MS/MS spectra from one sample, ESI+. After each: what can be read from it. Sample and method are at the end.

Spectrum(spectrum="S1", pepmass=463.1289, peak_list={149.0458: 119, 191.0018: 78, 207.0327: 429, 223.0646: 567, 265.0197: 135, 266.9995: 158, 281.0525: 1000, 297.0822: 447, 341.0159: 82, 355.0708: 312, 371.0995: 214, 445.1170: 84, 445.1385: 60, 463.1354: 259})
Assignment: Unassigned. RT 2.0 min.

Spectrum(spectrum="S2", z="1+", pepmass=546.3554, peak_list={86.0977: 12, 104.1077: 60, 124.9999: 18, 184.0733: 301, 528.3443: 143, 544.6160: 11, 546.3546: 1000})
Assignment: [M+H]+ of LPC 20:3, C28H52NO7P (rule-based lipid annotation). RT 1.6 min.
Peak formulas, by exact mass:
- 546.3546 C28H53NO7P+ precursor
- 528.3443 C28H51NO6P+ loss of H2O
- 184.0733 C5H15NO4P+
- 124.9999 C2H6O4P+
- 104.1077 C5H14NO+

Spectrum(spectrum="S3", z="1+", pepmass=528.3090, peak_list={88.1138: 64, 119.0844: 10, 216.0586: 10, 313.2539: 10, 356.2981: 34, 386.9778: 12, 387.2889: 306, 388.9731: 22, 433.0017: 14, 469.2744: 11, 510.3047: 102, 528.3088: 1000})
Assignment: Lipid: LPE 22:5 (C27H46NO7P, [M+H]+). RT 1.5 min.
Peak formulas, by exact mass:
- 528.3088 C27H47NO7P+ precursor
- 387.2889 C25H39O3+

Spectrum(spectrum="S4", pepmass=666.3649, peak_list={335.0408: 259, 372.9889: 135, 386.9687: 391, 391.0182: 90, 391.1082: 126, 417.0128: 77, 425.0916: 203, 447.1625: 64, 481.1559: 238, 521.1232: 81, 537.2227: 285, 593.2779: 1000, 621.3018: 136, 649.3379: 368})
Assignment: No annotation. RT 5.2 min.

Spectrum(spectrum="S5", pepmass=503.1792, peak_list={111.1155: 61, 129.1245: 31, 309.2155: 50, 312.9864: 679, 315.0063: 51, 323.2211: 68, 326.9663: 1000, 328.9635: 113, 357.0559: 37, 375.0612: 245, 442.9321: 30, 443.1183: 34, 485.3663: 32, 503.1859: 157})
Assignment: Unassigned. RT 3.3 min.

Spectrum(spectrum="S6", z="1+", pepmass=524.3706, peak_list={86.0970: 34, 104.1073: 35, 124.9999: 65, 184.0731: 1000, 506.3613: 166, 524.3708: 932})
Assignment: Fragments are those of a lysophosphatidylcholine. Mass fits LPC 18:0, C26H54NO7P, as [M+H]+. RT 2.2 min.
Peak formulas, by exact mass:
- 524.3708 C26H55NO7P+ precursor
- 506.3613 C26H53NO6P+ loss of H2O
- 184.0731 C5H15NO4P+
- 124.9999 C2H6O4P+

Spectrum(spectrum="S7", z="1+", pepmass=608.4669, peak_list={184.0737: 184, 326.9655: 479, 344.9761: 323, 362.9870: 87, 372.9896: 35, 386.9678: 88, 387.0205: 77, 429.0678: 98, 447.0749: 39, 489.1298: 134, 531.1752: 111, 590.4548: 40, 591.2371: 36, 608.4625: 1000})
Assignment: lysophosphatidylcholine; LPC 24:0; C32H66NO7P; [M+H]+. RT 5.1 min.
Peak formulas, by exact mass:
- 608.4625 C32H67NO7P+ precursor
- 590.4548 C32H65NO6P+ loss of H2O
- 184.0737 C5H15NO4P+

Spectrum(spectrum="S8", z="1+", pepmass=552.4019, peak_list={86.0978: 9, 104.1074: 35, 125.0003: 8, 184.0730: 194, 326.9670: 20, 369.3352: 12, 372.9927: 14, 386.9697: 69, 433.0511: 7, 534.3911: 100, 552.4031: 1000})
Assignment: Fragments are those of a lysophosphatidylcholine. Mass fits LPC 20:0, C28H58NO7P, as [M+H]+. RT 3.3 min.
Peak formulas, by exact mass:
- 552.4031 C28H59NO7P+ precursor
- 534.3911 C28H57NO6P+ loss of H2O
- 369.3352 C23H45O3+
- 184.0730 C5H15NO4P+
- 125.0003 C2H6O4P+
- 104.1074 C5H14NO+

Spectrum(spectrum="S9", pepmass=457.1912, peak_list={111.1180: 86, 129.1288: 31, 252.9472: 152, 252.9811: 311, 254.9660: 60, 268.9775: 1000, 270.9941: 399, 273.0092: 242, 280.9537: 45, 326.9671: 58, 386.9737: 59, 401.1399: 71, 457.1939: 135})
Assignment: Unknown. RT 3.1 min.

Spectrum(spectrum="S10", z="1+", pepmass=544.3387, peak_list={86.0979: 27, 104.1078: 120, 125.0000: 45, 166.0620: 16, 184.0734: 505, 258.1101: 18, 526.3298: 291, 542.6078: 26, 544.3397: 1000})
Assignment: Level 3: LPC 20:4 | C28H50NO7P | [M+H]+. RT 1.3 min.
Peak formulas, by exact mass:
- 544.3397 C28H51NO7P+ precursor
- 526.3298 C28H49NO6P+ loss of H2O
- 184.0734 C5H15NO4P+
- 125.0000 C2H6O4P+
- 104.1078 C5H14NO+

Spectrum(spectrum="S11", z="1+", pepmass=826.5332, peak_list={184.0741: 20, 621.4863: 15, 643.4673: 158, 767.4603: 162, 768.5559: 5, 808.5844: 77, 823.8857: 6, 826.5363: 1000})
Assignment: Ion C46H78NNaO8P+, likely [M+Na]+ of C46H78NO8P; structure open. Class: Glycerophospholipids. Estimated probability 0.99. RT 5.6 min.
Peak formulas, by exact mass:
- 826.5363 C46H78NNaO8P+ precursor
- 767.4603 C43H69NaO8P+ loss of C3H9N

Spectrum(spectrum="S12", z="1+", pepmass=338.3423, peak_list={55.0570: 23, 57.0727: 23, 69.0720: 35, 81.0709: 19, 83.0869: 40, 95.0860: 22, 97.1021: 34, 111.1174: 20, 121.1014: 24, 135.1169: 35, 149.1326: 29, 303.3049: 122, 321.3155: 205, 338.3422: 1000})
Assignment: Ion formula C22H44NO+; adduct and structure open. Estimated probability 1.00. RT 4.5 min.
Peak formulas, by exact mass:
- 338.3422 C22H44NO+ precursor
- 321.3155 C22H41O+ loss of NH3
- 303.3049 C22H39+ loss of H2O + NH3
- 149.1326 C11H17+
- 135.1169 C10H15+
- 121.1014 C9H13+
- 111.1174 C8H15+
- 97.1021 C7H13+
- 95.0860 C7H11+
- 81.0709 C6H9+

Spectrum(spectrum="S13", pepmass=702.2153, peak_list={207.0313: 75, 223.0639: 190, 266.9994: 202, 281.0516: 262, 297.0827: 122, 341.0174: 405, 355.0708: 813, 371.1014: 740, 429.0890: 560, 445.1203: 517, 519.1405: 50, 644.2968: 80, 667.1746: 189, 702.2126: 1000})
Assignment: Unassigned. RT 4.7 min.

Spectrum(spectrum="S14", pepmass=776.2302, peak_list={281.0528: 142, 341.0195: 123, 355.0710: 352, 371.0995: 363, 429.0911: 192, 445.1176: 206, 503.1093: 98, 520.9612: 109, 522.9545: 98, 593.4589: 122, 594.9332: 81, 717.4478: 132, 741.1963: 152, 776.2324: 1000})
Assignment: No annotation. RT 5.6 min.

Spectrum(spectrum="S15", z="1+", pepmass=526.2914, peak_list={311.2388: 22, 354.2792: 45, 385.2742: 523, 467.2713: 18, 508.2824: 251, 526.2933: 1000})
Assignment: Fragments are those of a lysophosphatidylethanolamine. Mass fits LPE 22:6, C27H44NO7P, as [M+H]+. RT 1.3 min.
Peak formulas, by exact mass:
- 526.2933 C27H45NO7P+ precursor
- 508.2824 C27H43NO6P+ loss of H2O
- 385.2742 C25H37O3+
- 311.2388 C22H31O+

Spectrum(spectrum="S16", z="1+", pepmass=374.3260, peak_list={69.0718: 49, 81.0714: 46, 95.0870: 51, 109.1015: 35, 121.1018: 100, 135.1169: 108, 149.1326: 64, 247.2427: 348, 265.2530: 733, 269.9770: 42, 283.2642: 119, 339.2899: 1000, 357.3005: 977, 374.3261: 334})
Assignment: [M+NH4]+ of MG 18:1, C21H40O4. Estimated probability 0.91. RT 2.9 min.
Peak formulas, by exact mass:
- 374.3261 C21H44NO4+ precursor
- 357.3005 C21H41O4+ loss of NH3
- 339.2899 C21H39O3+ loss of H2O + NH3
- 283.2642 C18H35O2+ loss of C3H9NO2
- 265.2530 C18H33O+
- 247.2427 C18H31+
- 149.1326 C11H17+
- 135.1169 C10H15+
- 121.1018 C9H13+

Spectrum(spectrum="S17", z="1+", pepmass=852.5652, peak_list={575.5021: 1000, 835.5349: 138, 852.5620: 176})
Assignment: Ion C43H83NO13P+, likely [M+NH4]+ of C43H79O13P; structure open. Class: Glycerophospholipids. Estimated probability 0.97. RT 5.0 min.
Peak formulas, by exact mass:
- 852.5620 C43H83NO13P+ precursor
- 835.5349 C43H80O13P+ loss of NH3
- 575.5021 C37H67O4+

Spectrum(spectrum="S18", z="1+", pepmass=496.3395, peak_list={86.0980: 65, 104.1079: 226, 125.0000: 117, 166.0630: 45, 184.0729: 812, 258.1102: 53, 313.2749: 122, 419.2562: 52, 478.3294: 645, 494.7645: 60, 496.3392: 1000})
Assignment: LPC 16:0, C24H50NO7P, [M+H]+; lysophosphatidylcholine by its class-specific fragments. RT 1.6 min.
Peak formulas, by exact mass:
- 496.3392 C24H51NO7P+ precursor
- 478.3294 C24H49NO6P+ loss of H2O
- 419.2562 C21H40O6P+ loss of C3H11NO
- 313.2749 C19H37O3+
- 258.1102 C8H21NO6P+
- 184.0729 C5H15NO4P+
- 166.0630 C5H13NO3P+
- 125.0000 C2H6O4P+
- 104.1079 C5H14NO+

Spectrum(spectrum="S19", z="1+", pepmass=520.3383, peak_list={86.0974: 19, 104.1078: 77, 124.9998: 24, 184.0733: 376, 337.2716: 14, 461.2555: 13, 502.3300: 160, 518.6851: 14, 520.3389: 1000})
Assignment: lysophosphatidylcholine; LPC 18:2; C26H50NO7P; [M+H]+. Double-bond position and branching are not determined. RT 1.5 min.
Peak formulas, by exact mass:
- 520.3389 C26H51NO7P+ precursor
- 502.3300 C26H49NO6P+ loss of H2O
- 184.0733 C5H15NO4P+
- 124.9998 C2H6O4P+
- 104.1078 C5H14NO+
- 86.0974 C5H12N+

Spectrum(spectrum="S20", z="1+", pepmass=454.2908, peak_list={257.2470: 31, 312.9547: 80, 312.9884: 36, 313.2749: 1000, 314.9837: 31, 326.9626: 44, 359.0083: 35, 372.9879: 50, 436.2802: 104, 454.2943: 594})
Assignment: Level 3: LPE 16:0 | C21H44NO7P | [M+H]+. RT 1.5 min.
Peak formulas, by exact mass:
- 454.2943 C21H45NO7P+ precursor
- 436.2802 C21H43NO6P+ loss of H2O
- 313.2749 C19H37O3+

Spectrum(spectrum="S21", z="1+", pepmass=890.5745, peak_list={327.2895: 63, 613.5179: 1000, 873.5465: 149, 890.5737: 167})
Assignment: Ion C46H85NO13P+, likely [M+NH4]+ of C46H81O13P; structure open. Class: Glycerophospholipids. Estimated probability 0.99. RT 5.4 min.
Peak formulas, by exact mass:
- 890.5737 C46H85NO13P+ precursor
- 873.5465 C46H82O13P+ loss of NH3
- 613.5179 C40H69O4+
- 327.2895 C20H39O3+

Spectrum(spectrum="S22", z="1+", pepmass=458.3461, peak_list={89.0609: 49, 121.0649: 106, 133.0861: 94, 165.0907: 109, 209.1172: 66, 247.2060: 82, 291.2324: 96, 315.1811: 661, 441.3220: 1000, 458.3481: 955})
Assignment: Ion C25H48NO6+, likely [M+NH4]+ of C25H44O6; structure open. Estimated probability 0.99. RT 1.5 min.
Peak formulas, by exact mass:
- 458.3481 C25H48NO6+ precursor
- 441.3220 C25H45O6+ loss of NH3
- 315.1811 C16H27O6+
- 247.2060 C17H27O+
- 209.1172 C12H17O3+
- 165.0907 C10H13O2+
- 121.0649 C8H9O+
Chance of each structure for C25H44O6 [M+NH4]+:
- CCCCCCC(C)(C)c1ccc(OCCOCCOCCOCCOCCO)cc1, p=50%
- CCCCCCCCCc1ccc(OCCOCCOCCOCCOCCO)cc1, p=6%
- CCC(C)CCC(CC)c1ccc(OCCOCCOCCOCCOCCO)cc1, p=4%
- CCCCCC(C)(CC)c1ccc(OCCOCCOCCOCCOCCO)cc1, p=4%
- not listed, p=36%

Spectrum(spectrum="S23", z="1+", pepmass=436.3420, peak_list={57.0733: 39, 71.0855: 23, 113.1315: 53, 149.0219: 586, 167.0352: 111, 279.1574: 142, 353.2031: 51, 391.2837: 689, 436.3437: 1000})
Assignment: Ion formula C26H46NO4+; adduct and structure open. This ion alone may not settle the call. Estimated probability 0.96. RT 5.2 min.
Peak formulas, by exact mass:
- 436.3437 C26H46NO4+ precursor
- 391.2837 C24H39O4+ loss of C2H7N
- 167.0352 C8H7O4+

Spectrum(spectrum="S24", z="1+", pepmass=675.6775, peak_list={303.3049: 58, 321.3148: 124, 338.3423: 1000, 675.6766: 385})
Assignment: Ion formula C44H87N2O2+; adduct and structure open. Class: Fatty Acyls. Estimated probability 0.98. RT 4.5 min.
Peak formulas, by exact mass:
- 675.6766 C44H87N2O2+ precursor
- 338.3423 C22H44NO+
- 321.3148 C22H41O+
- 303.3049 C22H39+

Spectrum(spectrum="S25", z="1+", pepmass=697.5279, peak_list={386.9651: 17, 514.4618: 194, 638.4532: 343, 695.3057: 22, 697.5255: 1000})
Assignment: [M+Na]+ of SM 32:1;O2, C37H75N2O6P. Estimated probability 0.94. RT 5.2 min.
Peak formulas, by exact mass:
- 697.5255 C37H75N2NaO6P+ precursor
- 638.4532 C34H66NNaO6P+ loss of C3H9N

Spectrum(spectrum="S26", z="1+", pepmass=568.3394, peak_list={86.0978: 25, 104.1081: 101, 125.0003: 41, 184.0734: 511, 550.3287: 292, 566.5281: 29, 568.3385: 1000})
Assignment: Level 3: LPC 22:6 | C30H50NO7P | [M+H]+. RT 1.2 min.
Peak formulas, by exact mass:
- 568.3385 C30H51NO7P+ precursor
- 550.3287 C30H49NO6P+ loss of H2O
- 184.0734 C5H15NO4P+
- 125.0003 C2H6O4P+
- 104.1081 C5H14NO+

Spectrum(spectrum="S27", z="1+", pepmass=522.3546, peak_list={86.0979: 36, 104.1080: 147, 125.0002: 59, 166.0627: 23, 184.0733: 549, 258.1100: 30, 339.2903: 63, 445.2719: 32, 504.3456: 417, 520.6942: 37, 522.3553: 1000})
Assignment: Fragments are those of a lysophosphatidylcholine. Mass fits LPC 18:1, C26H52NO7P, as [M+H]+. RT 1.8 min.
Peak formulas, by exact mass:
- 522.3553 C26H53NO7P+ precursor
- 504.3456 C26H51NO6P+ loss of H2O
- 445.2719 C23H42O6P+ loss of C3H11NO
- 339.2903 C21H39O3+
- 258.1100 C8H21NO6P+
- 184.0733 C5H15NO4P+
- 166.0627 C5H13NO3P+
- 125.0002 C2H6O4P+
- 104.1080 C5H14NO+

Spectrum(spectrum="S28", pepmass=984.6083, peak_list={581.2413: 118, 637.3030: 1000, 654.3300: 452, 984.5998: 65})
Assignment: No annotation. RT 2.7 min.

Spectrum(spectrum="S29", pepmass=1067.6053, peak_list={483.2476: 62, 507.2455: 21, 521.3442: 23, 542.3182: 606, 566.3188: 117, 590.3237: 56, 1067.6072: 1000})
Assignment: Unassigned. RT 1.3 min.

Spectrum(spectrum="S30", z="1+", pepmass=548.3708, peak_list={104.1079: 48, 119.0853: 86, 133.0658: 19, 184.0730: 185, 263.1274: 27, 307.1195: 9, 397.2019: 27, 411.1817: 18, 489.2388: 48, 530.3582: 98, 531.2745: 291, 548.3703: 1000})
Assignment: Fragments are those of a lysophosphatidylcholine. Mass fits LPC 20:2, C28H54NO7P, as [M+H]+. The chain is known only by its carbons and double bonds. RT 2.0 min.
Peak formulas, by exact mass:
- 548.3703 C28H55NO7P+ precursor
- 530.3582 C28H53NO6P+ loss of H2O
- 263.1274 C15H19O4+
- 184.0730 C5H15NO4P+
- 133.0658 C9H9O+
- 119.0853 C9H11+
- 104.1079 C5H14NO+

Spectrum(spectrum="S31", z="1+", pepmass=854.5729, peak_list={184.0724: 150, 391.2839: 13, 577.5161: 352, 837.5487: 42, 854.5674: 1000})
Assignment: PI 34:1, C43H81O13P, [M+NH4]+; phosphatidylinositol by its class-specific fragments. Sum composition; the individual chains are not resolved. RT 5.6 min.
Peak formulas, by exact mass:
- 854.5674 C43H85NO13P+ precursor
- 837.5487 C43H82O13P+ loss of NH3

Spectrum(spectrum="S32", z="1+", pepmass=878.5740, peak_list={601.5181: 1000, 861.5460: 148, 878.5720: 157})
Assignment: Ion C45H85NO13P+, likely [M+NH4]+ of C45H81O13P; structure open. Estimated probability 0.95. RT 5.3 min.
Peak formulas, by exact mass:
- 878.5720 C45H85NO13P+ precursor
- 861.5460 C45H82O13P+ loss of NH3
- 601.5181 C39H69O4+

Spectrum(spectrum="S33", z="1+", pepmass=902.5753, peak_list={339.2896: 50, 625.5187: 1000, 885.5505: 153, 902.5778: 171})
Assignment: Ion C47H85NO13P+, likely [M+NH4]+ of C47H81O13P; structure open. Class: Glycerophospholipids. Estimated probability 1.00. RT 5.2 min.
Peak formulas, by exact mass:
- 902.5778 C47H85NO13P+ precursor
- 885.5505 C47H82O13P+ loss of NH3
- 339.2896 C21H39O3+

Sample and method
This injection: run type: pooled QC
Project: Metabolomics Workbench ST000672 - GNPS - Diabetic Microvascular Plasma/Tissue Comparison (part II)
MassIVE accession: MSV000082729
